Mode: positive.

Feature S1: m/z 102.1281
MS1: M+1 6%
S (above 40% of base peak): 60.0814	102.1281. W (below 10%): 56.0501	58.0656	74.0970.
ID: Composition C6H16N+; not identified further. Likely class: Organonitrogen compounds. Estimated probability 1.00. Elutes at 1.4 min. Energy setting: 57.
Peaks:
  58.0656 = C3H8N+ loss of C3H8
  60.0814 = C3H10N+ loss of C3H6
  74.0970 = C4H12N+ loss of C2H4
  102.1281 = C6H16N+ precursor

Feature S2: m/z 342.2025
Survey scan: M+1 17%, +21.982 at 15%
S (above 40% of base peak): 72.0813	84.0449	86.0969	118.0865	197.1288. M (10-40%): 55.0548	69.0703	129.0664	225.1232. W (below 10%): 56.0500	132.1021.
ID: Composition C16H28N3O5+; not identified further. Likely class: Polypeptides. Estimated probability 1.00. Elutes at 1.4 min. Energy setting: 57.
Structure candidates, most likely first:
  Glu-Ile-Val, CCC(C)C(NC(=O)C(N)CCC(=O)O)C(=O)NC(C(=O)O)C(C)C as [M+H-H2O]+ (0.11)
  CCC(C)C(NC(=O)C1CCC(=O)N1)C(=O)NC(C(=O)O)C(C)C as [M+H]+ (in silico) (0.09)
  other (0.80)
Peaks:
  55.0548 = C4H7+
  56.0500 = C3H6N+
  69.0703 = C5H9+
  72.0813 = C4H10N+
  84.0449 = C4H6NO+
  86.0969 = C5H12N+
  118.0865 = C5H12NO2+
  129.0664 = C5H9N2O2+
  132.1021 = C6H14NO2+
  197.1288 = C10H17N2O2+
  225.1232 = C11H17N2O3+

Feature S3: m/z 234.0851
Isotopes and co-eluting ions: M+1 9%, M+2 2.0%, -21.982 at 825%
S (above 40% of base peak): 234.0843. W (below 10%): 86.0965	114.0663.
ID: C9H13N3NaO3+; most likely C9H13N3O3 as [M+Na]+. No structure assigned. Likely class: Carboxylic acids and derivatives. This ion alone may not settle the call. Estimated probability 0.91. Elutes at 1.4 min. Energy setting: 57.
Peaks:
  86.0965 = C5H12N+
  114.0663 = C4H8N3O+
  234.0843 = C9H13N3NaO3+ precursor

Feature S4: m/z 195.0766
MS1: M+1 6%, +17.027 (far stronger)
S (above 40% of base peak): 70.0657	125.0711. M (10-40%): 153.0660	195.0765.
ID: Composition C9H11N2O3+; not identified further. Estimated probability 1.00. Elutes at 1.4 min. Energy setting: 57.
Peaks:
  70.0657 = C4H8N+
  125.0711 = C6H9N2O+ loss of C3H2O2
  153.0660 = C7H9N2O2+ loss of C2H2O
  195.0765 = C9H11N2O3+ precursor

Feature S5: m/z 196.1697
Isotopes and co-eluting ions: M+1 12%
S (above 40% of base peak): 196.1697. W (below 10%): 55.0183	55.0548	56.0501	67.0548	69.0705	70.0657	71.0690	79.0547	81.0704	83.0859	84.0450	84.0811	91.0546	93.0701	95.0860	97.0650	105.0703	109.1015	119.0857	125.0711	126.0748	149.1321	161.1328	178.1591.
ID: C12H22NO+; most likely C12H21NO as [M+H]+. No structure assigned. Estimated probability 0.74. Elutes at 1.4 min. Energy setting: 57.
Structure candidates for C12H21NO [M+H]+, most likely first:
  5-[(E)-oct-1-enyl]pyrrolidin-2-one, CCCCCCC=CC1CCC(=O)N1 (0.16)
  other (0.84)
Peaks:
  55.0183 = C3H3O+
  55.0548 = C4H7+
  56.0501 = C3H6N+
  67.0548 = C5H7+
  69.0705 = C5H9+
  70.0657 = C4H8N+
  79.0547 = C6H7+
  81.0704 = C6H9+
  83.0859 = C6H11+
  84.0450 = C4H6NO+
  84.0811 = C5H10N+
  91.0546 = C7H7+
  93.0701 = C7H9+
  95.0860 = C7H11+
  97.0650 = C6H9O+ loss of C6H13N
  105.0703 = C8H9+ loss of C4H13NO
  109.1015 = C8H13+ loss of C4H9NO
  119.0857 = C9H11+ loss of C3H11NO
  149.1321 = C11H17+ loss of CH5NO
  161.1328 = C12H17+ loss of H2O + NH3
  178.1591 = C12H20N+ loss of H2O
  196.1697 = C12H22NO+ precursor

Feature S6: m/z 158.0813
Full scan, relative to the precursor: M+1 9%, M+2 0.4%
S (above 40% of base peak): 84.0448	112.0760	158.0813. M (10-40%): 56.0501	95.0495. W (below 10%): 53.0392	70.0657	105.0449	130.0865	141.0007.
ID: Composition C7H12NO3+; not identified further. Estimated probability 1.00. Elutes at 1.4 min. Energy setting: 57.
Peaks:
  53.0392 = C4H5+
  56.0501 = C3H6N+
  70.0657 = C4H8N+ loss of C3H4O3
  84.0448 = C4H6NO+ loss of C3H6O2
  95.0495 = C6H7O+ loss of CH5NO2
  112.0760 = C6H10NO+ loss of CH2O2
  130.0865 = C6H12NO2+ loss of CO
  158.0813 = C7H12NO3+ precursor

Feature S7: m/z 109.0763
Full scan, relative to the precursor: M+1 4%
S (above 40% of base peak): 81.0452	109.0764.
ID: Composition C6H9N2+; not identified further. Estimated probability 1.00. Elutes at 1.4 min. Energy setting: 57.
Peaks:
  81.0452 = C4H5N2+ loss of C2H4
  109.0764 = C6H9N2+ precursor

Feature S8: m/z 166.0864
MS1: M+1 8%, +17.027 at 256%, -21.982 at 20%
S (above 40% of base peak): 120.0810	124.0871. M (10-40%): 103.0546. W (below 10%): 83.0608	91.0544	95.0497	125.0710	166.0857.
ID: Best structure, with high confidence: Phenylalanine, NC(Cc1ccccc1)C(=O)O (C9H11NO2, [M+H]+). Likely class: Carboxylic acids and derivatives. Estimated probability 0.93. Elutes at 1.4 min. Energy setting: 57.
Structure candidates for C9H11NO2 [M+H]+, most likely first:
  Phenylalanine, NC(Cc1ccccc1)C(=O)O (0.93)
  other (0.07)
Peaks:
  91.0544 = C7H7+ benzyl/tropylium
  95.0497 = C6H7O+ loss of C3H5NO
  103.0546 = C8H7+ loss of CH5NO2
  120.0810 = C8H10N+ phenylalanine immonium
  166.0857 = C9H12NO2+ precursor

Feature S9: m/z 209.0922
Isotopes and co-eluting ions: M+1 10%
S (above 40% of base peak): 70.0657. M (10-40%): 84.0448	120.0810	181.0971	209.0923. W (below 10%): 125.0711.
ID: Composition C10H13N2O3+; not identified further. Likely class: Carboxylic acids and derivatives. Estimated probability 0.99. Elutes at 1.4 min. Energy setting: 57.
Peaks:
  70.0657 = C4H8N+
  84.0448 = C4H6NO+
  120.0810 = C8H10N+ loss of C2H3NO3
  125.0711 = C6H9N2O+ loss of C4H4O2
  181.0971 = C9H13N2O2+ loss of CO
  209.0923 = C10H13N2O3+ precursor

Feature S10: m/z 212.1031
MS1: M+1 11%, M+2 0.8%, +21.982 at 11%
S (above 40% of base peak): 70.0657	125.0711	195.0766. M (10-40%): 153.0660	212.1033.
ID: Composition C9H14N3O3+; not identified further. Likely class: Carboxylic acids and derivatives. Possibly formed in the source. Estimated probability 1.00. Elutes at 1.4 min. Energy setting: 57.
Peaks:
  70.0657 = C4H8N+
  125.0711 = C6H9N2O+ loss of C3H5NO2
  153.0660 = C7H9N2O2+ loss of C2H5NO
  195.0766 = C9H11N2O3+ loss of NH3
  212.1033 = C9H14N3O3+ precursor

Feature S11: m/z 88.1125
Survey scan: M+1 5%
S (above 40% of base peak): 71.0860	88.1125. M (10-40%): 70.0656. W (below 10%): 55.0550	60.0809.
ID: Composition C5H14N+; not identified further. Likely class: Organonitrogen compounds. Possibly formed in the source. Estimated probability 0.93. Elutes at 1.4 min. Energy setting: 57.
Peaks:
  60.0809 = C3H10N+ loss of C2H4
  71.0860 = C5H11+ loss of NH3
  88.1125 = C5H14N+ precursor

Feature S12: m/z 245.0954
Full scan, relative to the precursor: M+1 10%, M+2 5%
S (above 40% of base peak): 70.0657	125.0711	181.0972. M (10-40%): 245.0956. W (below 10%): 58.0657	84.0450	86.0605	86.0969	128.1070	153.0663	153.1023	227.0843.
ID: C10H17N2O3S+; most likely C10H16N2O3S as [M+H]+. No structure assigned. Estimated probability 0.97. Elutes at 1.4 min. Energy setting: 57.
Structure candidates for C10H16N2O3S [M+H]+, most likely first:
  Cyclo(L-Pro-OMet), C[S+]([O-])CCC1NC(=O)C2CCCN2C1=O (0.49)
  other (0.51)
Peaks:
  58.0657 = C3H8N+
  70.0657 = C4H8N+
  84.0450 = C4H6NO+
  86.0605 = C4H8NO+
  86.0969 = C5H12N+
  125.0711 = C6H9N2O+
  128.1070 = C7H14NO+
  153.0663 = C7H9N2O2+ loss of C3H8OS
  153.1023 = C8H13N2O+ loss of C2H4O2S
  181.0972 = C9H13N2O2+ loss of CH4OS
  245.0956 = C10H17N2O3S+ precursor

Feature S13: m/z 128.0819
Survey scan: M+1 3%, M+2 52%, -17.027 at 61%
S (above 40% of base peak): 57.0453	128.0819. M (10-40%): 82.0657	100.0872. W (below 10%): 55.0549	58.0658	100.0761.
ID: Composition C5H10N3O+; not identified further. Estimated probability 1.00. Elutes at 1.4 min. Energy setting: 57.
Structure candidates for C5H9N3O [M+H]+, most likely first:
  2-imino-1,5-dimethylimidazolidin-4-one, CC1C(=O)NC(=N)N1C (0.08)
  2-imino-1,3-dimethylimidazolidin-4-one, CN1CC(=O)N(C)C1=N (0.06)
  5-methyl-2-methyliminoimidazolidin-4-one, CN=C1NC(=O)C(C)N1 (0.05)
  other (0.81)
Peaks:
  55.0549 = C4H7+ loss of CH3N3O
  57.0453 = C2H5N2+ loss of C3H5NO
  58.0658 = C3H8N+ loss of C2H2N2O
  100.0872 = C4H10N3+ loss of CO
  128.0819 = C5H10N3O+ precursor

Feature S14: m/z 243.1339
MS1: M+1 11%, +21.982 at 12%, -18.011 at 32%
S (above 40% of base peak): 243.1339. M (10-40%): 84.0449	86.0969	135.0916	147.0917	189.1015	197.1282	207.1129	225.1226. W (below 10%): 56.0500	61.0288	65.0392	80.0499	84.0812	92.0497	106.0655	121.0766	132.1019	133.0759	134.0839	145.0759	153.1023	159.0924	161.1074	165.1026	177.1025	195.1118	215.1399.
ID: C11H19N2O4+; most likely C11H18N2O4 as [M+H]+. No structure assigned. Likely class: Diazines. Estimated probability 0.99. Elutes at 1.4 min. Energy setting: 57.
Peaks:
  56.0500 = C3H6N+
  61.0288 = C2H5O2+
  65.0392 = C5H5+
  80.0499 = C5H6N+
  84.0449 = C4H6NO+
  84.0812 = C5H10N+
  86.0969 = C5H12N+
  92.0497 = C6H6N+
  106.0655 = C7H8N+
  121.0766 = C7H9N2+
  132.1019 = C6H14NO2+
  133.0759 = C8H9N2+
  134.0839 = C8H10N2+•
  135.0916 = C8H11N2+
  145.0759 = C9H9N2+ loss of C2H10O4
  147.0917 = C9H11N2+ loss of C2H8O4
  153.1023 = C8H13N2O+ loss of C3H6O3
  159.0924 = C10H11N2+ loss of CH8O4
  161.1074 = C10H13N2+ loss of CH6O4
  165.1026 = C9H13N2O+ loss of C2H6O3
  177.1025 = C10H13N2O+ loss of CH6O3
  197.1282 = C10H17N2O2+ loss of CH2O2
  207.1129 = C11H15N2O2+ loss of 2 H2O
  215.1399 = C10H19N2O3+ loss of CO
  243.1339 = C11H19N2O4+ precursor

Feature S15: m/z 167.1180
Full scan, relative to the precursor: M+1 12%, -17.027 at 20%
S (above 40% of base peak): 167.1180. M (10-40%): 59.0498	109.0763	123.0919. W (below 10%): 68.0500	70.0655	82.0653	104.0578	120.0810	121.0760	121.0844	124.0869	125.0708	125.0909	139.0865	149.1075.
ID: Composition C9H15N2O+; not identified further. Estimated probability 0.97. Elutes at 1.4 min. Energy setting: 57.
Peaks:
  59.0498 = C3H7O+
  68.0500 = C4H6N+ loss of C5H9NO
  70.0655 = C4H8N+ loss of C5H7NO
  82.0653 = C5H8N+ loss of C4H7NO
  109.0763 = C6H9N2+ loss of C3H6O
  120.0810 = C8H10N+ loss of CH5NO
  121.0760 = C7H9N2+ loss of C2H6O
  123.0919 = C7H11N2+ loss of C2H4O
  125.0708 = C6H9N2O+ loss of C3H6
  139.0865 = C7H11N2O+ loss of C2H4
  149.1075 = C9H13N2+ loss of H2O
  167.1180 = C9H15N2O+ precursor

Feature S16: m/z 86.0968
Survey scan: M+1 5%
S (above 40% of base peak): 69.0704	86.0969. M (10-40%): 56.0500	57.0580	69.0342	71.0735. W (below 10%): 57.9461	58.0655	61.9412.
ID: Composition C5H12N+; not identified further. Estimated probability 1.00. Elutes at 1.4 min. Energy setting: 57.
Peaks:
  56.0500 = C3H6N+ loss of C2H6
  58.0655 = C3H8N+ loss of C2H4
  69.0704 = C5H9+ loss of NH3
  86.0969 = C5H12N+ precursor

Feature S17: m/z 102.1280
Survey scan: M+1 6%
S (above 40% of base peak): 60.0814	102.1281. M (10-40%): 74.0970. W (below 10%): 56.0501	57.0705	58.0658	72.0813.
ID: Composition C6H16N+; not identified further. Likely class: Organonitrogen compounds. Estimated probability 0.99. Elutes at 1.4 min. Energy setting: 57.
Peaks:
  57.0705 = C4H9+ loss of C2H7N
  58.0658 = C3H8N+ loss of C3H8
  60.0814 = C3H10N+ loss of C3H6
  72.0813 = C4H10N+ loss of C2H6
  74.0970 = C4H12N+ loss of C2H4
  102.1281 = C6H16N+ precursor

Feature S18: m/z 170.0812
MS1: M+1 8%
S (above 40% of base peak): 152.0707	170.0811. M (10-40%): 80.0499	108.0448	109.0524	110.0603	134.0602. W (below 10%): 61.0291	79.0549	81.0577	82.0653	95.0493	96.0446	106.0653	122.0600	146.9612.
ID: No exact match. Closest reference: Ginkgotoxin, COCc1c(CO)cnc(C)c1O ([M+H]+ 184.0968), shifted by -14.0157 (-CH2). Likely C8H11NO3, observed as [M+H]+. Probably one CH2 fewer (demethylated form or lower homolog); the site is not known. The formula is firmer than the structure. Elutes at 1.4 min. Energy setting: 57.
Peaks:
  79.0549 = C6H7+ loss of C2H5NO3
  80.0499 = C5H6N+ loss of C3H6O3
  82.0653 = C5H8N+ loss of C3H4O3
  95.0493 = C6H7O+ loss of C2H5NO2
  96.0446 = C5H6NO+ loss of C3H6O2
  106.0653 = C7H8N+ loss of CH2O2 + H2O
  109.0524 = C6H7NO+•
  110.0603 = C6H8NO+ loss of C2H4O2
  134.0602 = C8H8NO+ loss of 2 H2O
  152.0707 = C8H10NO2+ loss of H2O
  170.0811 = C8H12NO3+ precursor

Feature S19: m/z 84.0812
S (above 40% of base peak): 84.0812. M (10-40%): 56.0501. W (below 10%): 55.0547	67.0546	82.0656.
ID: Composition C5H10N+; not identified further. Estimated probability 1.00. Elutes at 1.4 min. Energy setting: 57.
Structure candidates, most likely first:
  Prolinol, OCC1CCCN1 as [M+H-H2O]+ (0.14)
  piperidin-3-ol, OC1CCCNC1 as [M+H-H2O]+ (0.10)
  Tetrahydropyridine, C1=CNCCC1 as [M+H]+ (0.05)
  other (0.71)
Peaks:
  55.0547 = C4H7+ loss of CH3N
  56.0501 = C3H6N+ loss of C2H4
  67.0546 = C5H7+ loss of NH3
  84.0812 = C5H10N+ precursor

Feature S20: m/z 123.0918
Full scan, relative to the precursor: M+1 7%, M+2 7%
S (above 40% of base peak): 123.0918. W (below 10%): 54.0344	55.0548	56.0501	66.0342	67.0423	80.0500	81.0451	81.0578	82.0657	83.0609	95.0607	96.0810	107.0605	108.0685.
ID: Composition C7H11N2+; not identified further. Likely class: Diazines. Estimated probability 1.00. Elutes at 1.4 min. Energy setting: 57.
Peaks:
  54.0344 = C3H4N+ loss of C4H7N
  55.0548 = C4H7+ loss of C3H4N2
  56.0501 = C3H6N+ loss of C4H5N
  66.0342 = C4H4N+ loss of C3H7N
  80.0500 = C5H6N+ loss of C2H5N
  81.0451 = C4H5N2+ loss of C3H6
  82.0657 = C5H8N+ loss of C2H3N
  83.0609 = C4H7N2+ loss of C3H4
  95.0607 = C5H7N2+ loss of C2H4
  96.0810 = C6H10N+ loss of HCN
  107.0605 = C6H7N2+ loss of CH4
  108.0685 = C6H8N2+•
  123.0918 = C7H11N2+ precursor

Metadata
MS platform: Thermo Q Exactive HF hybrid Orbitrap
Sample: medium: Brain Heart Infusion; material: bacterial growth medium; treatment: Mepivacainehydrochloride; run type: medium control; dose: 20 µM; sample source: bacterial growth media
Data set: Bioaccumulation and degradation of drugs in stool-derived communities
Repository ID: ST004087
